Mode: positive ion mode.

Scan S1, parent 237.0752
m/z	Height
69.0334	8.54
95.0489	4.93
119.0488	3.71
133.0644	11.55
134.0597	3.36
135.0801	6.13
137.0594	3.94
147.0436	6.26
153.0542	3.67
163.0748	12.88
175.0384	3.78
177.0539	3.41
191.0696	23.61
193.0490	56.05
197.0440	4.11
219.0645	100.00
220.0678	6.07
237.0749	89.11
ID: Ion formula C12H13O5+; adduct and structure open. Class: Organooxygen compounds. RT 199 s.
Peak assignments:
  69.0334 C4H5O+
  95.0489 C6H7O+
  133.0644 C9H9O+
  135.0801 C9H11O+
  147.0436 C9H7O2+
  163.0748 C10H11O2+
  191.0696 C11H11O3+
  193.0490 C10H9O4+
  197.0440 C9H9O5+
  219.0645 C12H11O4+
  237.0749 C12H13O5+ precursor

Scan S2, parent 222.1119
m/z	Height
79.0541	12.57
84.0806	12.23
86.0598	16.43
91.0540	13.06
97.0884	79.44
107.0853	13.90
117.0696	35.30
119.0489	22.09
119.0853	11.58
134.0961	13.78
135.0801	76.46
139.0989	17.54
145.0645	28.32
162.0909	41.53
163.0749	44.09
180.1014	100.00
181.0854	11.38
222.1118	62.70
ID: Ion formula C12H16NO3+; adduct and structure open. RT 200 s.
Peak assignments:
  79.0541 C6H7+
  84.0806 C5H10N+
  86.0598 C4H8NO+
  91.0540 C7H7+
  107.0853 C8H11+
  117.0696 C9H9+
  119.0489 C8H7O+
  119.0853 C9H11+
  134.0961 C9H12N+
  135.0801 C9H11O+
  145.0645 C10H9O+
  162.0909 C10H12NO+
  163.0749 C10H11O2+
  180.1014 C10H14NO2+
  181.0854 C10H13O3+
  222.1118 C12H16NO3+ precursor

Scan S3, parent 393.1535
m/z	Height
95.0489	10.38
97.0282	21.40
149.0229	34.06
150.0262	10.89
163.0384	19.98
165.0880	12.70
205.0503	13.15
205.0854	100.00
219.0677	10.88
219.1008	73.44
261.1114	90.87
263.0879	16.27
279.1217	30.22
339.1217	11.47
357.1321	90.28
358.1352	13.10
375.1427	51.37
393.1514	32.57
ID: C20H25O8+; most likely C20H24O8 as [M+H]+. No structure assigned. RT 201 s.
Peak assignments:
  95.0489 C6H7O+
  97.0282 C5H5O2+
  149.0229 C8H5O3+
  163.0384 C9H7O3+
  205.0854 C12H13O3+
  219.1008 C13H15O3+
  261.1114 C15H17O4+
  279.1217 C15H19O5+
  339.1217 C20H19O5+
  357.1321 C20H21O6+
  375.1427 C20H23O7+
  393.1514 C20H25O8+ precursor

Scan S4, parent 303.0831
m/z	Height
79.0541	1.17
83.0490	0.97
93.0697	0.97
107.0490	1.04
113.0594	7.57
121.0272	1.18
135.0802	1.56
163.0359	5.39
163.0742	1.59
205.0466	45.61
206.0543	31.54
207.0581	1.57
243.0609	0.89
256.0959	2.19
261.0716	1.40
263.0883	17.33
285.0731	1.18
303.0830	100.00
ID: C14H16NaO6+; most likely C14H16O6 as [M+Na]+. No structure assigned. RT 201 s.
Peak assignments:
  113.0594 C6H9O2+
  163.0359 C7H8NaO3+
  205.0466 C9H10NaO4+
  206.0543 C9H11NaO4+•
  303.0830 C14H16NaO6+ precursor
Chance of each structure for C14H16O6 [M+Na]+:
  COc1cc(C(C)(O)C2OC(=O)C=C2C)oc(=O)c1C (in silico), p=0.14
  COC1=CC(=O)OC2(C)C1C1C(OC)=CC(=O)OC12C, p=0.04
  none of these, p=0.82

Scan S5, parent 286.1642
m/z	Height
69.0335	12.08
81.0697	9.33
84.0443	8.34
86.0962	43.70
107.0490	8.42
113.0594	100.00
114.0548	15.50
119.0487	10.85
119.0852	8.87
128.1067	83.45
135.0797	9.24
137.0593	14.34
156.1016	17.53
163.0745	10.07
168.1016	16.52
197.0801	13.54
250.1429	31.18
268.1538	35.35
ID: C14H24NO5+; most likely C14H23NO5 as [M+H]+. No structure assigned. RT 202 s.
Peak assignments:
  69.0335 C4H5O+
  81.0697 C6H9+
  84.0443 C4H6NO+
  86.0962 C5H12N+
  107.0490 C7H7O+
  113.0594 C6H9O2+
  114.0548 C5H8NO2+
  119.0487 C8H7O+
  119.0852 C9H11+
  128.1067 C7H14NO+
  135.0797 C9H11O+
  137.0593 C8H9O2+
  156.1016 C8H14NO2+
  168.1016 C9H14NO2+
  197.0801 C10H13O4+
  250.1429 C14H20NO3+
  268.1538 C14H22NO4+

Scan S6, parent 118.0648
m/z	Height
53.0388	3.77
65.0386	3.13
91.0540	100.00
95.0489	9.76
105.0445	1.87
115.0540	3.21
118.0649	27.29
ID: Ion formula C8H8N+; adduct and structure open. RT 202 s.
Peak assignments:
  91.0540 C7H7+
  118.0649 C8H8N+ precursor

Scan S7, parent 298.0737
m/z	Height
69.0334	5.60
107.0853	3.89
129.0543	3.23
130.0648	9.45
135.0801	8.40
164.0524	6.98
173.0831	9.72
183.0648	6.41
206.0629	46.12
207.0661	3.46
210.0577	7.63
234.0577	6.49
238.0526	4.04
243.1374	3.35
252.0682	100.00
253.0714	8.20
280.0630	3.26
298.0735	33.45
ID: C13H16NO5S+; most likely C13H15NO5S as [M+H]+. No structure assigned. RT 203 s.
Peak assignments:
  69.0334 C4H5O+
  130.0648 C9H8N+
  135.0801 C9H11O+
  164.0524 C9H10NS+
  183.0648 C9H11O4+
  206.0629 C11H12NOS+
  210.0577 C10H12NO2S+
  234.0577 C12H12NO2S+
  238.0526 C11H12NO3S+
  252.0682 C12H14NO3S+
  298.0735 C13H16NO5S+ precursor

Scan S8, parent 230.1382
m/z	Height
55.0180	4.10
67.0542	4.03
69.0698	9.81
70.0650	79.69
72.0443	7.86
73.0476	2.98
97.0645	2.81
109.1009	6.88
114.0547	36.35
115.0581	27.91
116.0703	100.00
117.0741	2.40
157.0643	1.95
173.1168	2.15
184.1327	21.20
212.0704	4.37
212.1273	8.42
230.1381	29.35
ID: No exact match. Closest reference: 3-hydroxynonanoyl proline, CCCCCCC(O)CC(=O)N1CCCC1C(=O)O ([M+H]+ 272.1856), shifted by -42.0470 (-C3H6). So [M+H]+ of C11H19NO4. The scaffold is a hypothesis. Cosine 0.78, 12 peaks. RT 203 s.
Peak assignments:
  55.0180 C3H3O+
  67.0542 C5H7+
  69.0698 C5H9+
  70.0650 C4H8N+
  97.0645 C6H9O+
  114.0547 C5H8NO2+
  116.0703 C5H10NO2+
  184.1327 C10H18NO2+
  212.1273 C11H18NO3+
  230.1381 C11H20NO4+ precursor

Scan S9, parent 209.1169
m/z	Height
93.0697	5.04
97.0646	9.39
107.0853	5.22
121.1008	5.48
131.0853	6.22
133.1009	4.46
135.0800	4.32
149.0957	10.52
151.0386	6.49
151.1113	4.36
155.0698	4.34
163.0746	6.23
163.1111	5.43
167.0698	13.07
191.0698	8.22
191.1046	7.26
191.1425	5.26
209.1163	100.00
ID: Level 4: C12H17O3+. RT 203 s.
Peak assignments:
  93.0697 C7H9+
  97.0646 C6H9O+
  107.0853 C8H11+
  121.1008 C9H13+
  131.0853 C10H11+
  133.1009 C10H13+
  135.0800 C9H11O+
  149.0957 C10H13O+
  151.0386 C8H7O3+
  151.1113 C10H15O+
  155.0698 C8H11O3+
  163.0746 C10H11O2+
  163.1111 C11H15O+
  167.0698 C9H11O3+
  209.1163 C12H17O3+ precursor

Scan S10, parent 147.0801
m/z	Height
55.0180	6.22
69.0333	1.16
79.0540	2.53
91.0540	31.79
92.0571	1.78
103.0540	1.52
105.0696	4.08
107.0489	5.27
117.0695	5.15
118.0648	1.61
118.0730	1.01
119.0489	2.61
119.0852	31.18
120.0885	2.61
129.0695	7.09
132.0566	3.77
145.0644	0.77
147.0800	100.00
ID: Ion formula C10H11O+; adduct and structure open. RT 204 s.
Peak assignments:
  55.0180 C3H3O+
  79.0540 C6H7+
  91.0540 C7H7+
  103.0540 C8H7+
  105.0696 C8H9+
  107.0489 C7H7O+
  117.0695 C9H9+
  119.0489 C8H7O+
  119.0852 C9H11+
  129.0695 C10H9+
  132.0566 C9H8O+•
  147.0800 C10H11O+ precursor

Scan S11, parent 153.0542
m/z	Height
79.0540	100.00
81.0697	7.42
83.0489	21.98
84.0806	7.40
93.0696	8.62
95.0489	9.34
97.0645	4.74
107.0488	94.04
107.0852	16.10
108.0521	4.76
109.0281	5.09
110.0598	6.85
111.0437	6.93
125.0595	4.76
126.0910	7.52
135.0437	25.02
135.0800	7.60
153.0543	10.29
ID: Ion formula C8H9O3+; adduct and structure open. RT 204 s.
Peak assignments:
  79.0540 C6H7+
  81.0697 C6H9+
  83.0489 C5H7O+
  95.0489 C6H7O+
  97.0645 C6H9O+
  107.0488 C7H7O+
  109.0281 C6H5O2+
  111.0437 C6H7O2+
  125.0595 C7H9O2+
  135.0437 C8H7O2+
  153.0543 C8H9O3+ precursor

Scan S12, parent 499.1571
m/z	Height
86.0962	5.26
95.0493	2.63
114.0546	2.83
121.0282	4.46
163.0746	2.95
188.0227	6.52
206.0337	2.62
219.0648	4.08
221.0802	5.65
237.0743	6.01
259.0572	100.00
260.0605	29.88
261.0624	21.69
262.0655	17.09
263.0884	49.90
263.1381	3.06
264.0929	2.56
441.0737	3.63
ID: Unassigned. RT 204 s.

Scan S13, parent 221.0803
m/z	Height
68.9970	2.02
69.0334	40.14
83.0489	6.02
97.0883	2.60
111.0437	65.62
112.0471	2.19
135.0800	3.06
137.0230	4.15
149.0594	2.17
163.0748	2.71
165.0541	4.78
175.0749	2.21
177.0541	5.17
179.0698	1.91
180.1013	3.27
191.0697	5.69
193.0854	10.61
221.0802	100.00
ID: Ion formula C12H13O4+; adduct and structure open. RT 204 s.
Peak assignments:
  69.0334 C4H5O+
  83.0489 C5H7O+
  111.0437 C6H7O2+
  135.0800 C9H11O+
  137.0230 C7H5O3+
  163.0748 C10H11O2+
  165.0541 C9H9O3+
  177.0541 C10H9O3+
  191.0697 C11H11O3+
  193.0854 C11H13O3+
  221.0802 C12H13O4+ precursor

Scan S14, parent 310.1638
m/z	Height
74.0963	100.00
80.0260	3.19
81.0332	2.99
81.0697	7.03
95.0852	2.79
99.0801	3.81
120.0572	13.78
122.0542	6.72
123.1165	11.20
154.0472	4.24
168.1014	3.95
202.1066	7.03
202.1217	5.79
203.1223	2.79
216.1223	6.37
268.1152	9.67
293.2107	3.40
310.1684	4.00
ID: Tentative composition C16H24NO5+. RT 204 s.
Peak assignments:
  74.0963 C4H12N+
  81.0697 C6H9+
  120.0572 C8H8O+•
  123.1165 C9H15+
  202.1066 C9H16NO4+
  202.1217 C13H16NO+
  216.1223 C10H18NO4+

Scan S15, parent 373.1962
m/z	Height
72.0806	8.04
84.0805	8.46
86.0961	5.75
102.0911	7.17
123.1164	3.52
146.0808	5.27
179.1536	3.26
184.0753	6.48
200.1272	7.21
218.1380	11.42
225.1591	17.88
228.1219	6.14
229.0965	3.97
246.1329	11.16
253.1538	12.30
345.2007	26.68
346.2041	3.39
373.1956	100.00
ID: Ion formula C17H29N2O7+; adduct and structure open. RT 207 s.
Peak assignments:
  72.0806 C4H10N+
  84.0805 C5H10N+
  86.0961 C5H12N+
  102.0911 C5H12NO+
  123.1164 C9H15+
  146.0808 C6H12NO3+
  179.1536 C11H19N2+
  184.0753 C12H10NO+
  200.1272 C10H18NO3+
  218.1380 C10H20NO4+
  225.1591 C12H21N2O2+
  228.1219 C11H18NO4+
  246.1329 C11H20NO5+
  253.1538 C13H21N2O3+
  345.2007 C16H29N2O6+
  373.1956 C17H29N2O7+ precursor

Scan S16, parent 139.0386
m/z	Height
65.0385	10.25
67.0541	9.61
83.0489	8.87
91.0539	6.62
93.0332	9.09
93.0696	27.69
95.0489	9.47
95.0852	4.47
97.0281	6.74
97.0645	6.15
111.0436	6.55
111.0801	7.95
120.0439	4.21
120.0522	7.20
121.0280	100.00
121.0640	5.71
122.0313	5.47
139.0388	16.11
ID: Ion formula C7H7O3+; adduct and structure open. Possibly formed in the source. RT 208 s.
Peak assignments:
  65.0385 C5H5+
  67.0541 C5H7+
  83.0489 C5H7O+
  93.0332 C6H5O+
  95.0489 C6H7O+
  97.0281 C5H5O2+
  111.0436 C6H7O2+
  121.0280 C7H5O2+
  139.0388 C7H7O3+ precursor

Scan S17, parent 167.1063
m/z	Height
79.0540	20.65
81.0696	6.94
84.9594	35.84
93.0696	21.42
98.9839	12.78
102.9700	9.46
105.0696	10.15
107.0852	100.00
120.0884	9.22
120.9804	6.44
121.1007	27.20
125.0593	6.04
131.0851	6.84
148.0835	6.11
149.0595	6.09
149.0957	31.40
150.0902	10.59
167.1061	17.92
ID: Ion formula C10H15O2+; adduct and structure open. RT 208 s.
Peak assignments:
  79.0540 C6H7+
  81.0696 C6H9+
  93.0696 C7H9+
  105.0696 C8H9+
  107.0852 C8H11+
  121.1007 C9H13+
  125.0593 C7H9O2+
  131.0851 C10H11+
  149.0957 C10H13O+
  167.1061 C10H15O2+ precursor

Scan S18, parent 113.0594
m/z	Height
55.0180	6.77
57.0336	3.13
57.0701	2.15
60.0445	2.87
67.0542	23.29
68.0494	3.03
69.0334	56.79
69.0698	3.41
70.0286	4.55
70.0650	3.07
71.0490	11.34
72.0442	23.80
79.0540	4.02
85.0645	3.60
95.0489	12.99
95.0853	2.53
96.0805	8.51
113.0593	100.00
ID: Ion formula C6H9O2+; adduct and structure open. RT 209 s.
Peak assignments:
  55.0180 C3H3O+
  57.0336 C3H5O+
  67.0542 C5H7+
  69.0334 C4H5O+
  69.0698 C5H9+
  71.0490 C4H7O+
  85.0645 C5H9O+
  95.0489 C6H7O+
  113.0593 C6H9O2+ precursor
Chance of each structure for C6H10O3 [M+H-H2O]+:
  (Hydroxyethyl)methacrylate, C=C(C)C(=O)OCCO, p=0.14
  none of these, p=0.86

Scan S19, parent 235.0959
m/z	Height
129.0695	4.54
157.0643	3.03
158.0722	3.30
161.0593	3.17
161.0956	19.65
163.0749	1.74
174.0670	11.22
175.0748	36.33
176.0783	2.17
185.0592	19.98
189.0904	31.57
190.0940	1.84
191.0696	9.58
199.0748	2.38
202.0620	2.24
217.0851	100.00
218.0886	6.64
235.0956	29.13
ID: C13H15O4+; most likely C13H14O4 as [M+H]+. No structure assigned. RT 210 s.
Peak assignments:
  129.0695 C10H9+
  161.0956 C11H13O+
  174.0670 C11H10O2+•
  175.0748 C11H11O2+
  185.0592 C12H9O2+
  189.0904 C12H13O2+
  191.0696 C11H11O3+
  217.0851 C13H13O3+
  235.0956 C13H15O4+ precursor

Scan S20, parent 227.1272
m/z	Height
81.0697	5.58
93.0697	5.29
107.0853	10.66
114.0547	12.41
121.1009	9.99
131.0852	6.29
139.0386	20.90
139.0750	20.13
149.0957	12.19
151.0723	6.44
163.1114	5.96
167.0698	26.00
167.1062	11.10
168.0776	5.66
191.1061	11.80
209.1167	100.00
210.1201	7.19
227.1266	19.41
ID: C12H19O4+; most likely C12H18O4 as [M+H]+. No structure assigned. Class: Pyrans. RT 211 s.
Peak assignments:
  81.0697 C6H9+
  93.0697 C7H9+
  107.0853 C8H11+
  121.1009 C9H13+
  131.0852 C10H11+
  139.0386 C7H7O3+
  139.0750 C8H11O2+
  149.0957 C10H13O+
  163.1114 C11H15O+
  167.0698 C9H11O3+
  167.1062 C10H15O2+
  191.1061 C12H15O2+
  209.1167 C12H17O3+
  227.1266 C12H19O4+ precursor
Chance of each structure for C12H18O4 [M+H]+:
  Scopupyrone, COc1cc(C(C)CC(C)O)oc(=O)c1C, p=0.31
  none of these, p=0.69

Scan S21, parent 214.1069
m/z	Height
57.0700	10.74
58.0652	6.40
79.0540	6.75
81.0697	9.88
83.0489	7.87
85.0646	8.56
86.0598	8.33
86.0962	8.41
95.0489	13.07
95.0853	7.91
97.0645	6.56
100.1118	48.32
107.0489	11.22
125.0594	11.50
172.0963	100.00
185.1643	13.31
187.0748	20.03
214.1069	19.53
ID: Ion formula C10H16NO4+; adduct and structure open. RT 211 s.
Peak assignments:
  57.0700 C4H9+
  58.0652 C3H8N+
  79.0540 C6H7+
  81.0697 C6H9+
  83.0489 C5H7O+
  85.0646 C5H9O+
  86.0598 C4H8NO+
  86.0962 C5H12N+
  95.0489 C6H7O+
  95.0853 C7H11+
  97.0645 C6H9O+
  100.1118 C6H14N+
  107.0489 C7H7O+
  125.0594 C7H9O2+
  172.0963 C8H14NO3+
  214.1069 C10H16NO4+ precursor

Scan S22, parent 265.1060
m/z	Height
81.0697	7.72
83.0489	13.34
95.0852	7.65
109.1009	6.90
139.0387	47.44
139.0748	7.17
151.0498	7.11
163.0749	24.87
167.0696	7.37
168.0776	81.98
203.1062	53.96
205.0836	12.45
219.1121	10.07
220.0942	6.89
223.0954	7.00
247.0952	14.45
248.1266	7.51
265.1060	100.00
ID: Ion formula C14H17O5+; adduct and structure open. RT 211 s.
Peak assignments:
  81.0697 C6H9+
  83.0489 C5H7O+
  95.0852 C7H11+
  109.1009 C8H13+
  139.0387 C7H7O3+
  139.0748 C8H11O2+
  163.0749 C10H11O2+
  167.0696 C9H11O3+
  168.0776 C9H12O3+•
  203.1062 C13H15O2+
  223.0954 C12H15O4+
  247.0952 C14H15O4+
  265.1060 C14H17O5+ precursor

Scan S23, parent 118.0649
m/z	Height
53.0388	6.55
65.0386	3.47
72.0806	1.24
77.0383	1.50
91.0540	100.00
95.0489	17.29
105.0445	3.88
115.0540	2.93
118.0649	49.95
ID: Ion formula C8H8N+; adduct and structure open. RT 212 s.
Peak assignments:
  53.0388 C4H5+
  91.0540 C7H7+

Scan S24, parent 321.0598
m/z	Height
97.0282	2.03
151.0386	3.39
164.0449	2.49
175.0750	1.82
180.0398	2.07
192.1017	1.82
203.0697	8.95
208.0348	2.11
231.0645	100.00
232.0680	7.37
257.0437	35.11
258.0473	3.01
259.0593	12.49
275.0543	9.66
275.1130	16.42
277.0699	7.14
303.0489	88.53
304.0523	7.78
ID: C15H13O8+; most likely C15H12O8 as [M+H]+. No structure assigned. Class: Benzene and substituted derivatives. RT 213 s.
Peak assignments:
  203.0697 C12H11O3+
  231.0645 C13H11O4+
  257.0437 C14H9O5+
  259.0593 C14H11O5+
  275.0543 C14H11O6+
  277.0699 C14H13O6+
  303.0489 C15H11O7+
Chance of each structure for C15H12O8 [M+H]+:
  alternarian acid, COc1cc(O)c(C(=O)O)c(-c2c(C)cc(C(=O)O)oc2=O)c1, p=0.30
  Alternatain B, COc1cc(O)c(C(=O)O)c(-c2cc(=O)oc(C(=O)O)c2C)c1, p=0.07
  COc1cc(O)c(C(=O)O)c(-c2c(C)cc(=O)oc2C(=O)O)c1, p=0.04
  COc1cc(O)cc(-c2c(C)cc(C(=O)O)oc2=O)c1C(=O)O, p=0.04
  COc1cc(O)c2c(=O)oc(C(=O)O)c(C(C)=CC(=O)O)c2c1, p=0.03
  none of these, p=0.52

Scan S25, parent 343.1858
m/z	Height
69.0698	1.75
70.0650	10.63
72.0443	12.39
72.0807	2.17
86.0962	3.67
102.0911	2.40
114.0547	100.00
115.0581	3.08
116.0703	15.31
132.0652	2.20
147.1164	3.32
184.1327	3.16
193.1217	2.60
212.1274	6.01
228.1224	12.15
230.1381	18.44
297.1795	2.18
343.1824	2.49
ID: C16H27N2O6+; most likely C16H26N2O6 as [M+H]+. No structure assigned. RT 213 s.
Peak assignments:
  70.0650 C4H8N+
  72.0443 C3H6NO+
  114.0547 C5H8NO2+
  116.0703 C5H10NO2+
  212.1274 C11H18NO3+
  228.1224 C11H18NO4+
  230.1381 C11H20NO4+
  343.1824 C16H27N2O6+ precursor

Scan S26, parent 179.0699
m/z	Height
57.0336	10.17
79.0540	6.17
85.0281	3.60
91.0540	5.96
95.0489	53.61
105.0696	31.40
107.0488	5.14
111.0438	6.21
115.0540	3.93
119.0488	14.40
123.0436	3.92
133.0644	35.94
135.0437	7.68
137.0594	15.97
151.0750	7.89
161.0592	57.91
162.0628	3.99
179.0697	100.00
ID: Ion formula C10H11O3+; adduct and structure open. RT 213 s.
Peak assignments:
  57.0336 C3H5O+
  79.0540 C6H7+
  85.0281 C4H5O2+
  91.0540 C7H7+
  95.0489 C6H7O+
  105.0696 C8H9+
  107.0488 C7H7O+
  111.0438 C6H7O2+
  115.0540 C9H7+
  119.0488 C8H7O+
  123.0436 C7H7O2+
  133.0644 C9H9O+
  135.0437 C8H7O2+
  137.0594 C8H9O2+
  151.0750 C9H11O2+
  161.0592 C10H9O2+
  179.0697 C10H11O3+ precursor

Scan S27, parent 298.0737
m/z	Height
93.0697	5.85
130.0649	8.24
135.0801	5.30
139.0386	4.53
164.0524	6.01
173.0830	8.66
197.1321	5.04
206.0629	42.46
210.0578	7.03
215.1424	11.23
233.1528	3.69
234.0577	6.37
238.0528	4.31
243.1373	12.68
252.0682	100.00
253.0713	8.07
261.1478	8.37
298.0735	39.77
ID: C13H16NO5S+; most likely C13H15NO5S as [M+H]+. No structure assigned. RT 214 s.
Peak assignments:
  93.0697 C7H9+
  130.0649 C9H8N+
  135.0801 C9H11O+
  139.0386 C7H7O3+
  164.0524 C9H10NS+
  206.0629 C11H12NOS+
  210.0578 C10H12NO2S+
  234.0577 C12H12NO2S+
  238.0528 C11H12NO3S+
  252.0682 C12H14NO3S+
  298.0735 C13H16NO5S+ precursor

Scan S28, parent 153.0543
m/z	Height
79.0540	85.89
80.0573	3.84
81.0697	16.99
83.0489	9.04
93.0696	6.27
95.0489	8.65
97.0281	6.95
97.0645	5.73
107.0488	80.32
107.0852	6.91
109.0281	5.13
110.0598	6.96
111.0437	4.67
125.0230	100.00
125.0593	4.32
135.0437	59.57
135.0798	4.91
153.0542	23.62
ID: Ion formula C8H9O3+; adduct and structure open. RT 214 s.
Peak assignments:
  79.0540 C6H7+
  81.0697 C6H9+
  83.0489 C5H7O+
  95.0489 C6H7O+
  97.0281 C5H5O2+
  97.0645 C6H9O+
  107.0488 C7H7O+
  109.0281 C6H5O2+
  111.0437 C6H7O2+
  125.0230 C6H5O3+
  125.0593 C7H9O2+
  135.0437 C8H7O2+
  153.0542 C8H9O3+ precursor

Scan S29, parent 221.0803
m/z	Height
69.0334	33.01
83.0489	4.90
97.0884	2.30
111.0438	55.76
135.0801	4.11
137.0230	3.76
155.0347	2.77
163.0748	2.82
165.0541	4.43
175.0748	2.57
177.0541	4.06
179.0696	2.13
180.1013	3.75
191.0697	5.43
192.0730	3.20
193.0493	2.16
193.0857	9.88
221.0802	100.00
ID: Ion formula C12H13O4+; adduct and structure open. RT 215 s.
Peak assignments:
  69.0334 C4H5O+
  83.0489 C5H7O+
  111.0438 C6H7O2+
  135.0801 C9H11O+
  137.0230 C7H5O3+
  163.0748 C10H11O2+
  165.0541 C9H9O3+
  175.0748 C11H11O2+
  177.0541 C10H9O3+
  191.0697 C11H11O3+
  193.0857 C11H13O3+
  221.0802 C12H13O4+ precursor

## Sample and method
Source: Alternaria
Mass spectrometer: Q Exactive
Preparation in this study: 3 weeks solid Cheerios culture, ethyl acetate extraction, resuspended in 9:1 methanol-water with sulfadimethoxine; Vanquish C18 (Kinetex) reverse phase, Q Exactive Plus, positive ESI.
Time: 3 weeks
Method: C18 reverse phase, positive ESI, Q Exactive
Material: fungal culture extract
Extract: ethyl acetate
Project: Chemical and Genetic Fungal Diversity
MassIVE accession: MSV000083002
